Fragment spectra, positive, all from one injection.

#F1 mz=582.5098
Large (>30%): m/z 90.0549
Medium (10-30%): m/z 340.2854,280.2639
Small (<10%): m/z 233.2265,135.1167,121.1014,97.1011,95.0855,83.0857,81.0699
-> Composition C35H68NO5+; not identified further. Likely class: Carboxylic acids and derivatives. Retention 22.4 min.
Peaks: 340.2854 C20H38NO3+ | 280.2639 C18H34NO+ | 233.2265 C17H29+ | 135.1167 C10H15+ | 121.1014 C9H13+ | 97.1011 C7H13+ | 95.0855 C7H11+ | 90.0549 C3H8NO2+ | 83.0857 C6H11+ | 81.0699 C6H9+

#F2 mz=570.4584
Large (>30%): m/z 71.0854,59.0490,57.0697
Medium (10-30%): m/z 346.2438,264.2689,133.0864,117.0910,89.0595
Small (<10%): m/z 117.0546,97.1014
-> Composition C29H64NO9+; not identified further. Likely class: Organooxygen compounds. Retention 20.0 min.
Peaks: 264.2689 C18H34N+ | 133.0864 C6H13O3+ | 117.0910 C6H13O2+ | 117.0546 C5H9O3+ | 97.1014 C7H13+ | 89.0595 C4H9O2+ | 71.0854 C5H11+ | 59.0490 C3H7O+ | 57.0697 C4H9+

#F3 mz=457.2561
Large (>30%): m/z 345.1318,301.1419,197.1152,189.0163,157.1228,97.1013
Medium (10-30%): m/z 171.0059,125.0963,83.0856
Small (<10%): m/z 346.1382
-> Likely formula C25H38O6 ([M+Na]+, ion C25H38NaO6+). Retention 21.2 min.
Peaks: 345.1318 C17H22NaO6+ | 301.1419 C16H22NaO4+ | 197.1152 C9H18NaO3+ | 189.0163 C8H6NaO4+ | 157.1228 C9H17O2+ | 125.0963 C8H13O+ | 97.1013 C7H13+ | 83.0856 C6H11+

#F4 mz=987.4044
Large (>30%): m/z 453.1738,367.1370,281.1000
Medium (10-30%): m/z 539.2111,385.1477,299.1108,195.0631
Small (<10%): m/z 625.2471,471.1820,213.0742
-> Likely formula C44H68O23 ([M+Na]+, ion C44H68NaO23+). Likely class: Carboxylic acids and derivatives. Retention 18.2 min.
Ranked candidates for C44H68O23 [M+Na]+: CC(O)CC(=O)OC(C)CC(=O)OC(C)CC(=O)OC(C)CC(=O)OC(C)CC(=O)OC(C)CC(=O)OC(C)CC(=O)OC(C)CC(=O)OC(C)CC(=O)OC(C)CC(=O)OC(C)CC(=O)O (in silico), p=0.22 | none of these, p=0.78
Peaks: 453.1738 C20H30NaO10+ | 385.1477 C16H26NaO9+ | 367.1370 C16H24NaO8+ | 299.1108 C12H20NaO7+ | 281.1000 C12H18NaO6+ | 213.0742 C8H14NaO5+ | 195.0631 C8H12NaO4+

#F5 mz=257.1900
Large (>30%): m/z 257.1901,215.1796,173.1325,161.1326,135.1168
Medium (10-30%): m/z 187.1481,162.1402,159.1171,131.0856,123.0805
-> Composition C18H25O+; not identified further. Retention 19.4 min.
Peaks: 257.1901 C18H25O+ (precursor) | 215.1796 C16H23+ loss of C2H2O | 187.1481 C14H19+ loss of C4H6O | 173.1325 C13H17+ loss of C5H8O | 162.1402 C12H18+• | 161.1326 C12H17+ loss of C6H8O | 159.1171 C12H15+ loss of C6H10O | 135.1168 C10H15+ | 131.0856 C10H11+ | 123.0805 C8H11O+

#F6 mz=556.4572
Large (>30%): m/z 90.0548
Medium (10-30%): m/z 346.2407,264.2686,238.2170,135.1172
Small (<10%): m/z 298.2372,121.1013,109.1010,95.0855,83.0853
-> Composition C32H62NO6+; not identified further. Likely class: Carboxylic acids and derivatives. Retention 22.7 min.
Peaks: 298.2372 C17H32NO3+ | 264.2686 C18H34N+ | 238.2170 C15H28NO+ | 135.1172 C10H15+ | 121.1013 C9H13+ | 109.1010 C8H13+ | 95.0855 C7H11+ | 90.0548 C3H8NO2+ | 83.0853 C6H11+

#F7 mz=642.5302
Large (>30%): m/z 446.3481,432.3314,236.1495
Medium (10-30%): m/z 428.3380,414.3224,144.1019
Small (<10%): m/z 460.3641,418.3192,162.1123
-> Level 3: DGTS 27:0 | C37H71NO7 | [M+H]+. Only the total of carbons and double bonds is known. Retention 22.0 min.
Peaks: 460.3641 C25H50NO6+ | 446.3481 C24H48NO6+ | 432.3314 C23H46NO6+ | 428.3380 C24H46NO5+ | 414.3224 C23H44NO5+ | 236.1495 C10H22NO5+ | 162.1123 C7H16NO3+ | 144.1019 C7H14NO2+

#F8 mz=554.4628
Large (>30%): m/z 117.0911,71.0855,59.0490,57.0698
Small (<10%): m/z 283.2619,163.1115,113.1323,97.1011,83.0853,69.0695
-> Likely formula C29H60O8 ([M+NH4]+, ion C29H64NO8+). Likely class: Organooxygen compounds. Retention 21.1 min.
Ranked candidates for C29H60O8 [M+NH4]+: CCCCCCCCOCC(C)OCC(C)OCC(C)OCC(C)OCC(C)OCC(C)OCC(C)O (in silico), p=0.14 | CCCCC(CC)COCC(C)OCC(C)OCC(C)OCC(C)OCC(C)OCC(C)OCC(C)O (in silico), p=0.06 | none of these, p=0.80
Peaks: 163.1115 C11H15O+ | 117.0911 C6H13O2+ | 113.1323 C8H17+ | 97.1011 C7H13+ | 83.0853 C6H11+ | 71.0855 C5H11+ | 69.0695 C5H9+ | 59.0490 C3H7O+ | 57.0698 C4H9+

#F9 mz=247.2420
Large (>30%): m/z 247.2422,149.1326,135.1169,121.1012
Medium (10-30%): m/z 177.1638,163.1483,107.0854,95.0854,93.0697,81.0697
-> Composition C18H31+; not identified further. Retention 20.9 min.
Peaks: 247.2422 C18H31+ (precursor) | 177.1638 C13H21+ loss of C5H10 | 163.1483 C12H19+ loss of C6H12 | 149.1326 C11H17+ loss of C7H14 | 135.1169 C10H15+ | 121.1012 C9H13+ | 107.0854 C8H11+ | 95.0854 C7H11+ | 93.0697 C7H9+ | 81.0697 C6H9+

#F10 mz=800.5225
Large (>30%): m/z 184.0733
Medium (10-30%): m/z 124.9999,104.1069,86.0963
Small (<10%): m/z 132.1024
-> Fragments are those of a phosphatidylcholine. Mass fits PC 38:9, C46H74NO8P, as [M+H]+. Retention 21.5 min.
Peaks: 184.0733 C5H15NO4P+ | 132.1024 C6H14NO2+ | 124.9999 C2H6O4P+ | 104.1069 C5H14NO+ | 86.0963 C5H12N+

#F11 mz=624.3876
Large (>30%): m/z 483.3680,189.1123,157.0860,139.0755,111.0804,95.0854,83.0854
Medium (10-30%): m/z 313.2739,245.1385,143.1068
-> Composition C30H59NO10P+; not identified further. Likely class: Glycerophospholipids. Retention 19.9 min.
Peaks: 483.3680 C28H51O6+ | 313.2739 C19H37O3+ | 245.1385 C12H21O5+ | 189.1123 C9H17O4+ | 157.0860 C8H13O3+ | 143.1068 C8H15O2+ | 139.0755 C8H11O2+ | 111.0804 C7H11O+ | 95.0854 C7H11+ | 83.0854 C6H11+

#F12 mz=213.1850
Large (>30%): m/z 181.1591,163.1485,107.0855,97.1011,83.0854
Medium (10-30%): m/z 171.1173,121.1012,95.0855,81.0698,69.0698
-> Composition C13H25O2+; not identified further. Retention 19.4 min.
Ranked candidates for C13H26O3 [M+H-H2O]+: methyl 5-hydroxydodecanoate, CCCCCCCC(O)CCCC(=O)OC, p=0.07 | methyl 10-hydroxydodecanoate, CCC(O)CCCCCCCCC(=O)OC, p=0.05 | methyl 4-hydroxydodecanoate, CCCCCCCCC(O)CCC(=O)OC, p=0.03 | none of these, p=0.85
Peaks: 181.1591 C12H21O+ loss of CH4O | 163.1485 C12H19+ loss of CH6O2 | 107.0855 C8H11+ | 97.1011 C7H13+ | 95.0855 C7H11+ | 83.0854 C6H11+ | 81.0698 C6H9+ | 69.0698 C5H9+

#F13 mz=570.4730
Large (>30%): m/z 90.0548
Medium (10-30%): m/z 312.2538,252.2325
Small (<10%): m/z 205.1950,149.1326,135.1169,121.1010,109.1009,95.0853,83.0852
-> Composition C33H64NO6+; not identified further. Likely class: Carboxylic acids and derivatives. Retention 22.9 min.
Peaks: 312.2538 C18H34NO3+ | 252.2325 C16H30NO+ | 205.1950 C15H25+ | 149.1326 C11H17+ | 135.1169 C10H15+ | 121.1010 C9H13+ | 109.1009 C8H13+ | 95.0853 C7H11+ | 90.0548 C3H8NO2+ | 83.0852 C6H11+

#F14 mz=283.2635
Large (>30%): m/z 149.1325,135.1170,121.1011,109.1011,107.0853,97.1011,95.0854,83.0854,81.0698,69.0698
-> Composition C18H35O2+; not identified further. Retention 19.4 min.
Peaks: 149.1325 C11H17+ | 135.1170 C10H15+ | 121.1011 C9H13+ | 109.1011 C8H13+ | 107.0853 C8H11+ | 97.1011 C7H13+ | 95.0854 C7H11+ | 83.0854 C6H11+ | 81.0698 C6H9+ | 69.0698 C5H9+

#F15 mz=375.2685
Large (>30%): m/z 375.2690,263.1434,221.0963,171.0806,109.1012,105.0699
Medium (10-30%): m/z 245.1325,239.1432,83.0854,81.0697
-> Ion formula probably C27H35O+. Retention 22.0 min.
Peaks: 375.2690 C27H35O+ (precursor) | 263.1434 C19H19O+ | 245.1325 C19H17+ | 239.1432 C17H19O+ | 221.0963 C16H13O+ | 171.0806 C12H11O+ | 109.1012 C8H13+ | 105.0699 C8H9+ | 83.0854 C6H11+ | 81.0697 C6H9+

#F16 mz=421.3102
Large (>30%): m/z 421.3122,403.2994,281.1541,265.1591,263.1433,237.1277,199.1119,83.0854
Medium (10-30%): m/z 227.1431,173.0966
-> Composition C29H41O2+; not identified further. Retention 21.2 min.
Peaks: 421.3122 C29H41O2+ (precursor) | 403.2994 C29H39O+ loss of H2O | 281.1541 C19H21O2+ | 265.1591 C19H21O+ | 263.1433 C19H19O+ | 237.1277 C17H17O+ | 227.1431 C16H19O+ | 199.1119 C14H15O+ | 173.0966 C12H13O+ | 83.0854 C6H11+

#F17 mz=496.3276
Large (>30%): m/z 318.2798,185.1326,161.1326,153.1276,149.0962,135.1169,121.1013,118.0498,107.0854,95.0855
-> Composition C27H46NO7+; not identified further. Retention 20.0 min.
Peaks: 318.2798 C21H36NO+ | 185.1326 C14H17+ | 161.1326 C12H17+ | 153.1276 C10H17O+ | 149.0962 C10H13O+ | 135.1169 C10H15+ | 121.1013 C9H13+ | 118.0498 C4H8NO3+ | 107.0854 C8H11+ | 95.0855 C7H11+

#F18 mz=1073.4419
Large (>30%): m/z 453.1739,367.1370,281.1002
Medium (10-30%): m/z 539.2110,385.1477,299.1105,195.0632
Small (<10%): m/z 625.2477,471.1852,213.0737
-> Likely formula C48H74O25 ([M+Na]+, ion C48H74NaO25+). Likely class: Carboxylic acids and derivatives. Retention 18.5 min.
Ranked candidates for C48H74O25 [M+Na]+: CC(O)CC(=O)OC(C)CC(=O)OC(C)CC(=O)OC(C)CC(=O)OC(C)CC(=O)OC(C)CC(=O)OC(C)CC(=O)OC(C)CC(=O)OC(C)CC(=O)OC(C)CC(=O)OC(C)CC(=O)OC(C)CC(=O)O (in silico), p=0.22 | none of these, p=0.78
Peaks: 385.1477 C16H26NaO9+ | 367.1370 C16H24NaO8+ | 299.1105 C12H20NaO7+ | 281.1002 C12H18NaO6+ | 213.0737 C8H14NaO5+ | 195.0632 C8H12NaO4+

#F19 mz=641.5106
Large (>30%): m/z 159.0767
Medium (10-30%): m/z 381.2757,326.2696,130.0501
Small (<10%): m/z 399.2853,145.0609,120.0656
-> Likely formula C36H68N2O7 ([M+H]+, ion C36H69N2O7+). Likely class: Carboxylic acids and derivatives. Retention 23.3 min.
Ranked candidates for C36H68N2O7 [M+H]+: CC(C)CCCCCCCCCCCC(=O)OC(CCCCCCCCCCC(C)C)CC(=O)NCC(=O)NC(CO)C(=O)O, p=0.12 | Topostin D (D640), CCCCCCCCCCCCCC(CC(=O)NCC(=O)NC(CO)C(=O)O)OC(=O)CCCCCCCCCCCC(C)C, p=0.05 | none of these, p=0.83
Peaks: 399.2853 C21H39N2O5+ | 381.2757 C21H37N2O4+ | 326.2696 C19H36NO3+ | 159.0767 C6H11N2O3+ | 145.0609 C5H9N2O3+ | 130.0501 C5H8NO3+ | 120.0656 C4H10NO3+

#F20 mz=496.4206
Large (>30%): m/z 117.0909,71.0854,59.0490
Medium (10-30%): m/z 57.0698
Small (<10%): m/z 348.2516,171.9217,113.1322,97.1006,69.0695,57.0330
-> Likely formula C26H54O7 ([M+NH4]+, ion C26H58NO7+). Likely class: Organooxygen compounds. Retention 20.7 min.
Ranked candidates for C26H54O7 [M+NH4]+: CCCCCCCCOCC(C)OCC(C)OCC(C)OCC(C)OCC(C)OCC(C)O (in silico), p=0.14 | CCCCC(CC)COCC(C)OCC(C)OCC(C)OCC(C)OCC(C)OCC(C)O (in silico), p=0.06 | CCCCCCCCOC(C)COC(C)COC(C)COC(C)COC(C)COC(C)CO, p=0.04 | none of these, p=0.76
Peaks: 117.0909 C6H13O2+ | 113.1322 C8H17+ | 97.1006 C7H13+ | 71.0854 C5H11+ | 69.0695 C5H9+ | 59.0490 C3H7O+ | 57.0698 C4H9+ | 57.0330 C3H5O+

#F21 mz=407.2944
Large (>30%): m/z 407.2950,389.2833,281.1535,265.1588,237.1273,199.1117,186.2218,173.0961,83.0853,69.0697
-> Composition C28H39O2+; not identified further. Retention 20.9 min.
Peaks: 407.2950 C28H39O2+ (precursor) | 389.2833 C28H37O+ loss of H2O | 281.1535 C19H21O2+ | 265.1588 C19H21O+ | 237.1273 C17H17O+ | 199.1117 C14H15O+ | 173.0961 C12H13O+ | 83.0853 C6H11+ | 69.0697 C5H9+

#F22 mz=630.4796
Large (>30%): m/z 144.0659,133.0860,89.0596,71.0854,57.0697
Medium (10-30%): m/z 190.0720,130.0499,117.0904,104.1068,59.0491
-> Composition C31H68NO11+; not identified further. Retention 18.9 min.
Peaks: 190.0720 C7H12NO5+ | 133.0860 C6H13O3+ | 117.0904 C6H13O2+ | 89.0596 C4H9O2+ | 71.0854 C5H11+ | 59.0491 C3H7O+ | 57.0697 C4H9+

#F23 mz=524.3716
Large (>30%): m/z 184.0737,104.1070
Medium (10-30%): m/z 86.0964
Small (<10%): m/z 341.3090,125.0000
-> lysophosphatidylcholine; LPC 18:0; C26H54NO7P; [M+H]+. Retention 19.3 min.
Peaks: 184.0737 C5H15NO4P+ | 125.0000 C2H6O4P+ | 104.1070 C5H14NO+ | 86.0964 C5H12N+

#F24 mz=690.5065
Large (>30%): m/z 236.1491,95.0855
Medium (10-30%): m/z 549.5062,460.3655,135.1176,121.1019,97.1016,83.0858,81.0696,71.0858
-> Composition C37H73NO8P+; not identified further. Likely class: Glycerophospholipids. Retention 21.5 min.
Peaks: 236.1491 C10H22NO5+ | 135.1176 C10H15+ | 121.1019 C9H13+ | 97.1016 C7H13+ | 95.0855 C7H11+ | 83.0858 C6H11+ | 81.0696 C6H9+ | 71.0858 C5H11+

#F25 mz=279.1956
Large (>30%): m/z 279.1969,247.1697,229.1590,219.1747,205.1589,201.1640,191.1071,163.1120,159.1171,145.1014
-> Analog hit: Methyl jasmonate | CCC=CCC1C(=O)CCC1CC(=O)OC | [M+H]+ | delta +54.0470 | +C4H6. So [M+H]+ of C17H26O3. The link is tentative. Retention 18.0 min.
Peaks: 279.1969 C17H27O3+ (precursor) | 247.1697 C16H23O2+ loss of CH4O | 229.1590 C16H21O+ loss of CH6O2 | 219.1747 C15H23O+ loss of C2H4O2 | 205.1589 C14H21O+ loss of C3H6O2 | 201.1640 C15H21+ loss of C2H6O3 | 191.1071 C12H15O2+ loss of C5H12O | 163.1120 C11H15O+ | 159.1171 C12H15+ | 145.1014 C11H13+

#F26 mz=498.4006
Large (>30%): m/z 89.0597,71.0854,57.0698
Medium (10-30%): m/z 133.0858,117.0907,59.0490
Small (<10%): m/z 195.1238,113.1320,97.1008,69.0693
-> Likely formula C25H52O8 ([M+NH4]+, ion C25H56NO8+). Likely class: Organooxygen compounds. Retention 19.0 min.
Ranked candidates for C25H52O8 [M+NH4]+: CCCCCCCCOCC(C)OCC(C)OCC(C)OCCOCCOCCOCCO (in silico), p=0.11 | CCCCC(CC)COCC(C)OCC(C)OCC(C)OCCOCCOCCOCCO (in silico), p=0.03 | none of these, p=0.86
Peaks: 195.1238 C8H19O5+ | 133.0858 C6H13O3+ | 117.0907 C6H13O2+ | 113.1320 C8H17+ | 97.1008 C7H13+ | 89.0597 C4H9O2+ | 71.0854 C5H11+ | 69.0693 C5H9+ | 59.0490 C3H7O+ | 57.0698 C4H9+

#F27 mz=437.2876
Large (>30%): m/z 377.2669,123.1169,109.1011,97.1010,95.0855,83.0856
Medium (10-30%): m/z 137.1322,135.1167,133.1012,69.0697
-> Likely formula C23H42O6 ([M+Na]+, ion C23H42NaO6+). Retention 21.2 min.
Peaks: 377.2669 C21H38NaO4+ loss of C2H4O2 | 137.1322 C10H17+ | 135.1167 C10H15+ | 133.1012 C10H13+ | 123.1169 C9H15+ | 109.1011 C8H13+ | 97.1010 C7H13+ | 95.0855 C7H11+ | 83.0856 C6H11+ | 69.0697 C5H9+

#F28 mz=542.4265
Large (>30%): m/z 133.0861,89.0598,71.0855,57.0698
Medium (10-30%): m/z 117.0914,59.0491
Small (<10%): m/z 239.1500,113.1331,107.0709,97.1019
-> Likely formula C27H56O9 ([M+NH4]+, ion C27H60NO9+). Retention 19.0 min.
Ranked candidates for C27H56O9 [M+NH4]+: CCCCCCCCOCC(C)OCC(C)OCC(C)OCCOCCOCCOCCOCCO (in silico), p=0.11 | CCCCC(CC)COCC(C)OCC(C)OCC(C)OCCOCCOCCOCCOCCO (in silico), p=0.03 | none of these, p=0.86
Peaks: 239.1500 C10H23O6+ | 133.0861 C6H13O3+ | 117.0914 C6H13O2+ | 113.1331 C8H17+ | 107.0709 C4H11O3+ | 97.1019 C7H13+ | 89.0598 C4H9O2+ | 71.0855 C5H11+ | 59.0491 C3H7O+ | 57.0698 C4H9+

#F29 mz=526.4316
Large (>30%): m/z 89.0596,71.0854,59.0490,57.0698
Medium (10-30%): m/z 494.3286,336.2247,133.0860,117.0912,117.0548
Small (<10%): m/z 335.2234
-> Likely formula C27H56O8 ([M+NH4]+, ion C27H60NO8+). Likely class: Organooxygen compounds. Retention 20.1 min.
Ranked candidates for C27H56O8 [M+NH4]+: CCCCCCCCOCC(C)OCC(C)OCC(C)OCC(C)OCC(C)OCCOCCO (in silico), p=0.15 | CCCCCCCCCCCCCOCCOCCOCCOCCOCCOCCOCCO, p=0.03 | none of these, p=0.82
Peaks: 117.0912 C6H13O2+ | 117.0548 C5H9O3+ | 71.0854 C5H11+ | 59.0490 C3H7O+ | 57.0698 C4H9+

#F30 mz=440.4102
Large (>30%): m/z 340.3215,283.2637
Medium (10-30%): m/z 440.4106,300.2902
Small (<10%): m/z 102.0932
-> Likely formula C27H53NO3 ([M+H]+, ion C27H54NO3+). Likely class: Fatty Acyls. Retention 17.8 min.
Ranked candidates for C27H53NO3 [M+H]+: CCCCCCCCCCCCCCCC(=O)OCCN1C(C)(C)CC(O)CC1(C)C (in silico), p=0.20 | none of these, p=0.80
Peaks: 440.4106 C27H54NO3+ (precursor) | 340.3215 C21H42NO2+ | 300.2902 C18H38NO2+ | 283.2637 C18H35O2+

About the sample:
Source given for the study: environmental samples
Acquired on: Q Exactive
Preparation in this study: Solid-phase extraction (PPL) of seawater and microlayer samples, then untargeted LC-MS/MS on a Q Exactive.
Extract: solid-phase extraction (PPL)
Material: total organic matter
Setting: seaspray mesocosm
Project: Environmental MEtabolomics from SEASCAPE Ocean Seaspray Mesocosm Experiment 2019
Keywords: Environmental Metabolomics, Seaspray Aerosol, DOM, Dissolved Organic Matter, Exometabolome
